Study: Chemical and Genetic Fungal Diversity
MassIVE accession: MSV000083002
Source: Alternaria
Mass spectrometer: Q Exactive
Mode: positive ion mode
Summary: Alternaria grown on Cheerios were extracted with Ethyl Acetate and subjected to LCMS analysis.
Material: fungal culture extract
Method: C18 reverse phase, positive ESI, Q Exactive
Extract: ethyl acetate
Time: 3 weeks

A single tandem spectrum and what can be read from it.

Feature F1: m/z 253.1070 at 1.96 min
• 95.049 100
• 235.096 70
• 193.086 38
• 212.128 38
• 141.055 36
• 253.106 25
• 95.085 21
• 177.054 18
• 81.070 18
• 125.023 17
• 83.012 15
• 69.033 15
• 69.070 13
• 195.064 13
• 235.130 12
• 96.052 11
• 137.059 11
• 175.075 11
Ion C13H17O5+, likely [M+H]+ of C13H16O5; structure open.
Assigned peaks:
253.106: C13H17O5+ (precursor)
235.096: C13H15O4+ (loss of H2O)
195.064: C10H11O4+ (loss of C3H6O)
193.086: C11H13O3+ (loss of C2H4O2)
177.054: C10H9O3+ (loss of C3H8O2)
175.075: C11H11O2+ (loss of C2H6O3)
141.055: C7H9O3+ (loss of C6H8O2)
137.059: C8H9O2+ (loss of C5H8O3)
125.023: C6H5O3+ (loss of C7H12O2)
95.085: C7H11+ (loss of C6H6O5)
95.049: C6H7O+ (loss of C7H10O4)
83.012: C4H3O2+ (loss of C9H14O3)
81.070: C6H9+ (loss of C7H8O5)
69.070: C5H9+ (loss of C8H8O5)
69.033: C4H5O+ (loss of C9H12O4)
